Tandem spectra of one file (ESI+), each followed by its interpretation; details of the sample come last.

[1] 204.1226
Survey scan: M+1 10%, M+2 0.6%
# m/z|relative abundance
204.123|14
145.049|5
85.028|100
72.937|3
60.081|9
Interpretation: Acetylcarnitine, C9H18NO4, [M]+, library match (level 2). SMILES CC(=O)OC(CC(=O)O)C[N+](C)(C)C. Belongs to Fatty Acyls. Eluted at 315 s. Collision energy 40.
Peaks:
  60.081 = C3H10N+ protonated trimethylamine
  85.028 = C4H5O2+ acylcarnitine marker
  145.049 = C6H9O4+ (*CC(CC(=O)O)OC(C)=O)
  204.123 = precursor

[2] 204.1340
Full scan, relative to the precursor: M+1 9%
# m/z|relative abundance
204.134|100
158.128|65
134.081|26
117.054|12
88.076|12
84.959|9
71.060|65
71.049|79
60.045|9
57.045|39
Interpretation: Likely formula C8H17N3O3 ([M+H]+, ion C8H18N3O3+). Class: Hydroxy acids and derivatives. Confidence 0.97. Eluted at 238 s. Collision energy 40.
Peaks:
  57.045 = C2H5N2+
  60.045 = C2H6NO+
  71.049 = C4H7O+
  71.060 = C3H7N2+
  88.076 = C4H10NO+
  117.054 = C5H9O3+ loss of C3H9N3
  134.081 = C5H12NO3+ loss of C3H6N2
  158.128 = C7H16N3O+ loss of CH2O2
  204.134 = precursor
Chance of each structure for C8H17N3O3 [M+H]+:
  CN=C(NC)NCCCC(O)C(=O)O (in silico) 0.19
  not listed 0.81

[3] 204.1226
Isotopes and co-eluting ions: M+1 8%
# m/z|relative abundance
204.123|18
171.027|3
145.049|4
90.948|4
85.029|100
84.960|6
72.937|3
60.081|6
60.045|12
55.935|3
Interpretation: Ion formula C9H18NO4+; adduct and structure open. Class: Carboxylic acids and derivatives. Confidence 1.00. Eluted at 347 s. Collision energy 40.
Peaks:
  60.045 = C2H6NO+
  60.081 = C3H10N+
  85.029 = C4H5O2+
  204.123 = precursor

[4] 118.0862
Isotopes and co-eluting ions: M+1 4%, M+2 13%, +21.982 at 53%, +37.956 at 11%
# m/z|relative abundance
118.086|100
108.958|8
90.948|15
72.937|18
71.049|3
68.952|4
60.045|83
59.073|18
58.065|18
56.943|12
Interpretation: Ion formula C5H12NO2+; adduct and structure open. Confidence 0.98. Eluted at 34 s. Collision energy 40.
Peaks:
  58.065 = C3H8N+ loss of C2H4O2
  60.045 = C2H6NO+ loss of C3H6O
  118.086 = precursor

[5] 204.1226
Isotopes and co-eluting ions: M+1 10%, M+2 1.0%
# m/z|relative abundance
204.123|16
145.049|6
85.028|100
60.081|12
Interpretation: [M]+ of Acetylcarnitine (C9H18NO4); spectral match. OC(=O)CC(C[N+](C)(C)C)OC(C)=O. Belongs to Fatty Acyls. Eluted at 293 s. Collision energy 40.
Peaks:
  60.081 = C3H10N+ protonated trimethylamine
  85.028 = C4H5O2+ acylcarnitine marker
  145.049 = C6H9O4+ (*CC(CC(=O)O)OC(C)=O)
  204.123 = precursor

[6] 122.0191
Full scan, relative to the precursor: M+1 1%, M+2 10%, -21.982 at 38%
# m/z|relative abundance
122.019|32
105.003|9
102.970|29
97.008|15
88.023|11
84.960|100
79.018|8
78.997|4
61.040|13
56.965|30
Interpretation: No annotation. Eluted at 324 s. Collision energy 40.

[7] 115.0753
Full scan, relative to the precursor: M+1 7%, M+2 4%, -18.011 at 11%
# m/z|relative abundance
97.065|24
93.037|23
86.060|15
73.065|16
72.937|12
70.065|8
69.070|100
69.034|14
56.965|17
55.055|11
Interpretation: Likely formula C6H10O2 ([M+H]+, ion C6H11O2+). Class: Lactones. Confidence 0.98. Eluted at 28 s. Collision energy 40.
Peaks:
  55.055 = C4H7+ loss of C2H4O2
  69.034 = C4H5O+ loss of C2H6O
  69.070 = C5H9+ loss of CH2O2
  73.065 = C4H9O+ loss of C2H2O
  97.065 = C6H9O+ loss of H2O
Chance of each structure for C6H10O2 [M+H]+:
  5-Hexanolide, CC1CCCC(=O)O1 0.08
  Caprolactone, O=C1CCCCCO1 0.07
  not listed 0.85

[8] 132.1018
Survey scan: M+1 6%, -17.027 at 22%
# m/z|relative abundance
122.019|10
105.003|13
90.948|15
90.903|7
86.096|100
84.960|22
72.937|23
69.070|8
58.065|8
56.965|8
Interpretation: Ion formula C6H14NO2+; adduct and structure open. Confidence 1.00. Eluted at 214 s. Collision energy 40.
Peaks:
  58.065 = C3H8N+ loss of C3H6O2
  69.070 = C5H9+ loss of CH5NO2
  86.096 = C5H12N+ loss of CH2O2
Chance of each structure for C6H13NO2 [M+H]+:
  Leucine, CC(C)CC(N)C(=O)O 0.09
  Isoleucine, CCC(C)C(N)C(=O)O 0.04
  not listed 0.87

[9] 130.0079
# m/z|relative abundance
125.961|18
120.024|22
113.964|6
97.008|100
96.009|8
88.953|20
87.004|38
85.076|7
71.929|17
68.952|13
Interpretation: Not annotated. Eluted at 365 s. Collision energy 40.

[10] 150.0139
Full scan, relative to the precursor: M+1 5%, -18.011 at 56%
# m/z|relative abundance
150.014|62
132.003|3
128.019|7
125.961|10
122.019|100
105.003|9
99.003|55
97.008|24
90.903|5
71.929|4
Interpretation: No confident match or formula. Eluted at 367 s. Collision energy 40.

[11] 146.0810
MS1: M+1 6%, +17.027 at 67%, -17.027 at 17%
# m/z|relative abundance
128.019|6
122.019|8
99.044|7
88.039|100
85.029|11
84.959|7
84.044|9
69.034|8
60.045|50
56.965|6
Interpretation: Likely formula C6H11NO3 ([M+H]+, ion C6H12NO3+). Confidence 0.73. Eluted at 58 s. Collision energy 40.
Peaks:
  60.045 = C2H6NO+ loss of C4H6O2
  69.034 = C4H5O+ loss of C2H7NO2
  84.044 = C4H6NO+ loss of C2H6O2
  85.029 = C4H5O2+ loss of C2H7NO
  88.039 = C3H6NO2+ loss of C3H6O
  99.044 = C5H7O2+ loss of CH5NO

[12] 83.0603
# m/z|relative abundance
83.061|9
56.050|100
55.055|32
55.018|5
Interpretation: Ion formula C4H7N2+; adduct and structure open. May be an in-source fragment. Confidence 1.00. Eluted at 43 s. Collision energy 40.
Peaks:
  56.050 = C3H6N+ loss of HCN
  83.061 = precursor

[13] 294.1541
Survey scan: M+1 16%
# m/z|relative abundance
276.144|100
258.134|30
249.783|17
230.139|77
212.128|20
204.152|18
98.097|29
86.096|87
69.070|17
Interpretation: Likely formula C12H23NO7 ([M+H]+, ion C12H24NO7+). Confidence 0.97. Eluted at 171 s. Collision energy 40.
Peaks:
  69.070 = C5H9+
  86.096 = C5H12N+
  98.097 = C6H12N+
  212.128 = C11H18NO3+ loss of CH6O4
  230.139 = C11H20NO4+ loss of CH2O2 + H2O
  258.134 = C12H20NO5+ loss of 2 H2O
  276.144 = C12H22NO6+ loss of H2O

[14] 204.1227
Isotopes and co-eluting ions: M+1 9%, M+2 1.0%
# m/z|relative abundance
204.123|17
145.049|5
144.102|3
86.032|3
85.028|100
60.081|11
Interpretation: Putatively Acetylcarnitine (C9H18NO4, [M]+): CC(=O)OC(CC(=O)O)C[N+](C)(C)C Shorthand CAR 2:0. Class: Fatty Acyls. Eluted at 304 s. Collision energy 40.
Peaks:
  60.081 = C3H10N+ protonated trimethylamine
  85.028 = C4H5O2+ acylcarnitine marker
  144.102 = C7H14NO2+ loss of C2H4O2
  145.049 = C6H9O4+ (*CC(CC(=O)O)OC(C)=O)
  204.123 = precursor

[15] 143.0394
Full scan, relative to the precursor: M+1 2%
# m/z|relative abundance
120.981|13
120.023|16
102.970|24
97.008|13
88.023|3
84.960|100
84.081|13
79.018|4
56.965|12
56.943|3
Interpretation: No confident match or formula. Eluted at 371 s. Collision energy 40.

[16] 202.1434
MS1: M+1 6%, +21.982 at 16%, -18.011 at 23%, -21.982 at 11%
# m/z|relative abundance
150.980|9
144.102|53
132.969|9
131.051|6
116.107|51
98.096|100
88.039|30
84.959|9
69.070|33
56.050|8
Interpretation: Likely formula C10H19NO3 ([M+H]+, ion C10H20NO3+). Class: Carboxylic acids and derivatives. Confidence 0.98. Eluted at 388 s. Collision energy 40.
Peaks:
  56.050 = C3H6N+
  69.070 = C5H9+
  88.039 = C3H6NO2+
  98.096 = C6H12N+
  116.107 = C6H14NO+ loss of C4H6O2
  144.102 = C7H14NO2+ loss of C3H6O
Chance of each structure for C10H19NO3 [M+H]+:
  CCC(C)C(NCCC(C)=O)C(=O)O (in silico) 0.20
  CC(=O)CC(C)NC(C(=O)O)C(C)C 0.08
  not listed 0.72

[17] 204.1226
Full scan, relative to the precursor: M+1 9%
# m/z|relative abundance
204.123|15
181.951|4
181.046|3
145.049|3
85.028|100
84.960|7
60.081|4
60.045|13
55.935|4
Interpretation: Ion formula C9H18NO4+; adduct and structure open. Class: Carboxylic acids and derivatives. Confidence 1.00. Eluted at 358 s. Collision energy 40.
Peaks:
  60.045 = C2H6NO+
  60.081 = C3H10N+
  85.028 = C4H5O2+
  204.123 = precursor

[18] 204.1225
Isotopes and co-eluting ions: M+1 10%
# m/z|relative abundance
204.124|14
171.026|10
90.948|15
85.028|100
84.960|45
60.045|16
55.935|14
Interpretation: Ion formula C9H18NO4+; adduct and structure open. Confidence 0.95. Eluted at 384 s. Collision energy 40.
Peaks:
  60.045 = C2H6NO+
  85.028 = C4H5O2+
  204.124 = precursor
Chance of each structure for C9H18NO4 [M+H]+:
  Acetylcarnitine, CC(=O)OC(CC(=O)O)C[N+](C)(C)C 0.25
  not listed 0.75

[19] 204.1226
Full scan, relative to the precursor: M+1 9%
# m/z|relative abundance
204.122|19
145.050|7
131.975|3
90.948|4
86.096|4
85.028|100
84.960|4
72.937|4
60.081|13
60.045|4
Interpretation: Ion formula C9H18NO4+; adduct and structure open. Class: Carboxylic acids and derivatives. Confidence 1.00. Eluted at 326 s. Collision energy 40.
Peaks:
  60.081 = C3H10N+
  85.028 = C4H5O2+
  145.050 = C6H9O4+ loss of C3H9N
  204.122 = precursor

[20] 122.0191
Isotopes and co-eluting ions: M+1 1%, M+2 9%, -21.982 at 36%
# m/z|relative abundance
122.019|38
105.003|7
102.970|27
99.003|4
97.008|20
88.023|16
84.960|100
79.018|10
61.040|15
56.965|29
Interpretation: Unknown. Eluted at 196 s. Collision energy 40.

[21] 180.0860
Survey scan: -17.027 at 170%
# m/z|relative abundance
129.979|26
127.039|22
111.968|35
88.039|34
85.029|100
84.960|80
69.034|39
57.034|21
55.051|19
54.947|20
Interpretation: Ion formula C6H14NO5+; adduct and structure open. Confidence 0.98. Eluted at 50 s. Collision energy 40.
Peaks:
  57.034 = C3H5O+
  69.034 = C4H5O+
  85.029 = C4H5O2+ loss of C2H9NO3
  127.039 = C6H7O3+ loss of 2 H2O + NH3

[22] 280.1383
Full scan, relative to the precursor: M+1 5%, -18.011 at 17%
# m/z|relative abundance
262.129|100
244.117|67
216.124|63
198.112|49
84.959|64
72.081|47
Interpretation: Likely formula C11H21NO7 ([M+H]+, ion C11H22NO7+). Class: Carboxylic acids and derivatives. Confidence 0.95. Eluted at 90 s. Collision energy 40.
Peaks:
  72.081 = C4H10N+
  198.112 = C10H16NO3+ loss of CH6O4
  262.129 = C11H20NO6+ loss of H2O
Chance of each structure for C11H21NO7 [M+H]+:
  CC(C)C(NCC(=O)C(O)C(O)C(O)CO)C(=O)O 0.09
  N-(1-Deoxy-1-fructosyl)valine, CC(C)C(NCC1(O)OC(CO)C(O)C1O)C(=O)O 0.08
  N-(1-deoxy-fructopyranos-1-yl)-valine betaine, CC(C)C(NCC1(O)OCC(O)C(O)C1O)C(=O)O 0.06
  not listed 0.77

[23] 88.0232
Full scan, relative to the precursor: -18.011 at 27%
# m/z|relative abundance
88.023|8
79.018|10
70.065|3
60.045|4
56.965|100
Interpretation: Not annotated. Eluted at 141 s. Collision energy 40.

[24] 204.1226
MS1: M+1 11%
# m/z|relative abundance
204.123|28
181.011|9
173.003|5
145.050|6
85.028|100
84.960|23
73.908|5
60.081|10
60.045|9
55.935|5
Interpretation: Ion formula C9H18NO4+; adduct and structure open. Confidence 0.98. Eluted at 368 s. Collision energy 40.
Peaks:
  60.045 = C2H6NO+
  60.081 = C3H10N+
  85.028 = C4H5O2+
  145.050 = C6H9O4+ loss of C3H9N
  204.123 = precursor

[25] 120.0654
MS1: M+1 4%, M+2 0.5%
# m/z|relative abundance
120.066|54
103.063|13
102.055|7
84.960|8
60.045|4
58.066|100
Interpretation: Ion formula C4H10NO3+; adduct and structure open. Class: Carboxylic acids and derivatives. Confidence 1.00. Eluted at 62 s. Collision energy 40.
Peaks:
  58.066 = C3H8N+ loss of CH2O3
  60.045 = C2H6NO+ loss of C2H4O2
  102.055 = C4H8NO2+ loss of H2O
  120.066 = precursor
Chance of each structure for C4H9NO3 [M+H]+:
  2-hydroxy-N,N-dimethyl-2-oxoethanamine oxide, C[N+](C)([O-])CC(=O)O (in silico) 0.07
  2-[hydroxy(methyl)amino]propanoic acid, CC(C(=O)O)N(C)O (in silico) 0.04
  not listed 0.89

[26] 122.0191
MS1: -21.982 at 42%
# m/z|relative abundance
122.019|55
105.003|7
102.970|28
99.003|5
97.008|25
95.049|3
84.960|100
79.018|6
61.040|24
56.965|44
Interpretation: No confident match or formula. Eluted at 116 s. Collision energy 40.

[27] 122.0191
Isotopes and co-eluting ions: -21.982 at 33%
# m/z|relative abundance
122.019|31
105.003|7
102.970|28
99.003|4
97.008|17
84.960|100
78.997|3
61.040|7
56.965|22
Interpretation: No confident match or formula. Eluted at 289 s. Collision energy 40.

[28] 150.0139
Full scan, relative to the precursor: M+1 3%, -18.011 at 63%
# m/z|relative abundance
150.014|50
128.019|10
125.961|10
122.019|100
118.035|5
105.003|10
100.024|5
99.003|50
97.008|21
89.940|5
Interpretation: No annotation. Eluted at 390 s. Collision energy 40.

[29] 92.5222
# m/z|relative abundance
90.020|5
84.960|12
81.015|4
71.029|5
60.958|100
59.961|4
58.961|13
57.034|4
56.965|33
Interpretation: No confident match or formula. Eluted at 357 s. Collision energy 40.

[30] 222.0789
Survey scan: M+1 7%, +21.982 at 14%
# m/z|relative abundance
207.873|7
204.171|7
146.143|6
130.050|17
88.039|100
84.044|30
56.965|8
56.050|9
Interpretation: Likely formula C8H15NO4S ([M+H]+, ion C8H16NO4S+). Class: Carboxylic acids and derivatives. Confidence 0.95. Eluted at 343 s. Collision energy 40.
Peaks:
  56.050 = C3H6N+
  84.044 = C4H6NO+
  88.039 = C3H6NO2+
  130.050 = C5H8NO3+ loss of C3H8OS
Chance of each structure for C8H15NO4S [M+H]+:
  N-Acetyl-S- (3-hydroxypropyl)-cysteine, CC(=O)NC(CSCCCO)C(=O)O 0.30
  N-Acetyl-S-(2-hydroxypropyl)-cysteine, CC(=O)NC(CSCC(C)O)C(=O)O 0.30
  not listed 0.40

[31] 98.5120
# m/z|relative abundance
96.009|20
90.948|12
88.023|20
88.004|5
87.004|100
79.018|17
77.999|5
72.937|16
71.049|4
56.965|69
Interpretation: Unknown. Eluted at 375 s. Collision energy 40.

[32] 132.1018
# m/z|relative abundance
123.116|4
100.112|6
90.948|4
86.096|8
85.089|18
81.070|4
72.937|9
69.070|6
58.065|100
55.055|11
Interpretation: Ion formula C6H14NO2+; adduct and structure open. Confidence 0.99. Eluted at 361 s. Collision energy 40.
Peaks:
  55.055 = C4H7+ loss of C2H7NO2
  58.065 = C3H8N+ loss of C3H6O2
  69.070 = C5H9+ loss of CH5NO2
  86.096 = C5H12N+ loss of CH2O2

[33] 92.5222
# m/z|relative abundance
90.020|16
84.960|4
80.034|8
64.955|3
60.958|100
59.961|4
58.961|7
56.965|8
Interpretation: No confident match or formula. Eluted at 404 s. Collision energy 40.

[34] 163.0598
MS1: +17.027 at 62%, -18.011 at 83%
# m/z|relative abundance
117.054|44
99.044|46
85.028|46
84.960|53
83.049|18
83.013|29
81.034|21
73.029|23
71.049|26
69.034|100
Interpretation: Ion formula C6H11O5+; adduct and structure open. Confidence 1.00. Eluted at 49 s. Collision energy 40.
Peaks:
  69.034 = C4H5O+ loss of C2H6O4
  71.049 = C4H7O+ loss of C2H4O4
  73.029 = C3H5O2+ loss of C3H6O3
  81.034 = C5H5O+ loss of CH6O4
  83.013 = C4H3O2+ loss of C2H8O3
  83.049 = C5H7O+ loss of CH4O4
  85.028 = C4H5O2+ loss of C2H6O3
  99.044 = C5H7O2+ loss of CH2O2 + H2O
  117.054 = C5H9O3+ loss of CH2O2

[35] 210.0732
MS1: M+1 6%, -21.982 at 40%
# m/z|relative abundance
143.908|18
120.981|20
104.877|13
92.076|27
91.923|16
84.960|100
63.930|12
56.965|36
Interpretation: Unknown. Eluted at 229 s. Collision energy 40.

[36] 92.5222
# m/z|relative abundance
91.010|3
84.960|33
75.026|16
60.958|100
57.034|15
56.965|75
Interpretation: Unknown. Eluted at 319 s. Collision energy 40.

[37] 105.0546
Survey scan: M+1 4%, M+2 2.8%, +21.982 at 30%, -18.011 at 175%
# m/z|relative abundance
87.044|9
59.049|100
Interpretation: Likely formula C4H8O3 ([M+H]+, ion C4H9O3+). Confidence 1.00. Eluted at 139 s. Collision energy 40.
Peaks:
  59.049 = C3H7O+ loss of CH2O2
  87.044 = C4H7O2+ loss of H2O
Chance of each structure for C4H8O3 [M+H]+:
  2-Methyllactate, CC(C)(O)C(=O)O 0.26
  Methyl lactate, COC(=O)C(C)O 0.09
  2-hydroxybutyric acid, CCC(O)C(=O)O 0.08
  3-Hydroxyisobutyric acid, CC(CO)C(=O)O 0.06
  not listed 0.51

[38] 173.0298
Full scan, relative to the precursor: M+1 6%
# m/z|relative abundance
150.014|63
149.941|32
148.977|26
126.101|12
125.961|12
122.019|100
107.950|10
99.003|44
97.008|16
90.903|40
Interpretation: No annotation. Eluted at 385 s. Collision energy 40.

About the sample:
Organism or sample type: Canis lupus familiaris
Acquired on: Thermo Q Exactive Orbitrap
Sample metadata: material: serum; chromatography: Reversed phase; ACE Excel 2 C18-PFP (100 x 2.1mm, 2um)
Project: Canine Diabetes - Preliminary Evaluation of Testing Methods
